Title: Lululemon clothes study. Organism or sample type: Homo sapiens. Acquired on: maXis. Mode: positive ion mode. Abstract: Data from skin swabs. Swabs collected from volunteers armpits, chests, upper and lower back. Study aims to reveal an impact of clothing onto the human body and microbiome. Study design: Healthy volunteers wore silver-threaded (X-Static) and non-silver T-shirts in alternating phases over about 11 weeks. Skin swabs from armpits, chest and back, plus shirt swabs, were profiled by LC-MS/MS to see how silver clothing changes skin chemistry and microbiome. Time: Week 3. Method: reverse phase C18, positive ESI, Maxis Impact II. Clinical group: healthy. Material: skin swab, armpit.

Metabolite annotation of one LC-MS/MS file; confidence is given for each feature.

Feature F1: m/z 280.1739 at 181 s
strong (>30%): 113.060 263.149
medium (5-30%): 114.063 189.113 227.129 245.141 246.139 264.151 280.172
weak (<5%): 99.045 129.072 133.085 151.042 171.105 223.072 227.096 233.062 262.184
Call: C12H26NO6+; most likely C12H22O6 as [M+NH4]+. No structure assigned. Estimated probability 0.94.
Possible structures for C12H22O6 [M+NH4]+ (probability): C=C(C)C(=O)OCCOCCOCCOCCO (15%); CC=CC(=O)OCCOCCOCCOCCO (8%); O=C(OCCOCCOCCOCCO)C1CC1 (in silico) (5%); CC(=O)CCCC(=O)OCCOCCOCCO (in silico) (3%); not listed (69%)

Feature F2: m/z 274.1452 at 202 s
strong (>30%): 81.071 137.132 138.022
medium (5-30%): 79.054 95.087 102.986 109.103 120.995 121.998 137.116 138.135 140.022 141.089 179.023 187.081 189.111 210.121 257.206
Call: C13H24NO3S+; most likely C13H23NO3S as [M+H]+. No structure assigned. Estimated probability 0.93.
Possible structures for C13H23NO3S [M+H]+ (probability): CC1(C)C2CCC1(C)C(NC(=O)CS(C)(=O)=O)C2 (in silico) (14%); not listed (86%)

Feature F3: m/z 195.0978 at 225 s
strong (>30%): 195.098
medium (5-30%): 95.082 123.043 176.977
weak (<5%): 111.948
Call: C9H16NaO3+; most likely C9H16O3 as [M+Na]+. No structure assigned. Another ion of the same compound would help confirm this. Estimated probability 0.92.

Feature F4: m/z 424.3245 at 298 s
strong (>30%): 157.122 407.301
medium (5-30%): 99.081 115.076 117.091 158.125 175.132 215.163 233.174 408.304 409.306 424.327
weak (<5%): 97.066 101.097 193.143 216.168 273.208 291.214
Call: C21H46NO7+; most likely C21H42O7 as [M+NH4]+. No structure assigned. Estimated probability 0.94.
Possible structures for C21H42O7 [M+NH4]+ (probability): C=CCOCC(C)OCC(C)OCC(C)OCC(C)OCC(C)OCC(C)O (48%); 1,5,9,13,17,21,25-heptaoxacyclooctacosane, C1COCCCOCCCOCCCOCCCOCCCOCCCOC1 (3%); not listed (49%)

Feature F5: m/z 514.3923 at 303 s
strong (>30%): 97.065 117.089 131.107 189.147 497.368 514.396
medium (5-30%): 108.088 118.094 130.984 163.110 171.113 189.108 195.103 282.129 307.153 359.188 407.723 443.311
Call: No annotation.

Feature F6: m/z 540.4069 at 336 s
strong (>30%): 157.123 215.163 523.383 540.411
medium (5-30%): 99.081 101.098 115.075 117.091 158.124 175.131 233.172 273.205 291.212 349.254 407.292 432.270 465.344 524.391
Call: C27H58NO9+; most likely C27H54O9 as [M+NH4]+. No structure assigned. Estimated probability 0.90.
Possible structures for C27H54O9 [M+NH4]+ (probability): C=CCOCC(C)OCC(C)OCC(C)OCC(C)OCC(C)OCC(C)OCC(C)OCC(C)O (in silico) (14%); CCC(C)(C)C(=O)OCCCOCCCOCCCOCCCOCCCOCCCOCCCO (8%); C=CCOC(C)COC(C)COC(C)COC(C)COC(C)COC(C)COC(C)COC(C)CO (in silico) (6%); not listed (72%)

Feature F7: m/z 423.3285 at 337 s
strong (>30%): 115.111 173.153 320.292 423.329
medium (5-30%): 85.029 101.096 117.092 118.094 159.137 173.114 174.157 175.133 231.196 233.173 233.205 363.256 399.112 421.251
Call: C22H47O7+; most likely C22H46O7 as [M+H]+. No structure assigned. Estimated probability 0.95.
Possible structures for C22H46O7 [M+H]+ (probability): CC(C)COC(C)COC(C)COC(C)COC(C)COC(C)COC(C)CO (23%); CCCCOCC(C)OCC(C)OCC(C)OCC(C)OCC(C)OCC(C)O (23%); CCCCOC(C)COC(C)COC(C)COC(C)COC(C)COC(C)CO (15%); not listed (39%)

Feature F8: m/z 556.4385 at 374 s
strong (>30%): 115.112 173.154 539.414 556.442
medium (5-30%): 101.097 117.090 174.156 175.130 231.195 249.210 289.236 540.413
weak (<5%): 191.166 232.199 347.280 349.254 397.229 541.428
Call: Composition C28H62NO9+; not identified further. Estimated probability 0.99.

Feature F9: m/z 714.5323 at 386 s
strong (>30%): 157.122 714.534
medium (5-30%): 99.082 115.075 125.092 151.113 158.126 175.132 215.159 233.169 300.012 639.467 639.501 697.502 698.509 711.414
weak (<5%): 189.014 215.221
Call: Composition C36H76NO12+; not identified further. Another ion of the same compound would help confirm this. Estimated probability 0.95.

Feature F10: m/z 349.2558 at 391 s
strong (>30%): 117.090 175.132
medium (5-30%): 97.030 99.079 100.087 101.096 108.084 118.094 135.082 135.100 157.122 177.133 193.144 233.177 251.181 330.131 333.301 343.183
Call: Composition C18H37O6+; not identified further. Estimated probability 1.00.
Possible structures for C18H36O6 [M+H]+ (probability): CC1COC(C)COC(C)COC(C)COC(C)COC(C)CO1 (22%); 1,5,9,13,17,21-hexaoxacyclotetracosane, C1COCCCOCCCOCCCOCCCOCCCOC1 (8%); not listed (70%)

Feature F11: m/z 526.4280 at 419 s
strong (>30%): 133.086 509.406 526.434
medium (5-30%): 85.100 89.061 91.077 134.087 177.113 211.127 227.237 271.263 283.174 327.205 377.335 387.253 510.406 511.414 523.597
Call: Composition C27H60NO8+; not identified further. Estimated probability 0.92.

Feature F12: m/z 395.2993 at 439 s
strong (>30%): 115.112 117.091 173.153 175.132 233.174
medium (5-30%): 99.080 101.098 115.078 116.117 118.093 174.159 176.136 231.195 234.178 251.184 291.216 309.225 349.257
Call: C20H43O7+; most likely C20H42O7 as [M+H]+. No structure assigned. Estimated probability 0.95.
Possible structures for C20H42O7 [M+H]+ (probability): CCOCC(C)OCC(C)OCC(C)OCC(C)OCC(C)OCC(C)O (30%); CCOC(C)COC(C)COC(C)COC(C)COC(C)COC(C)CO (30%); not listed (40%)
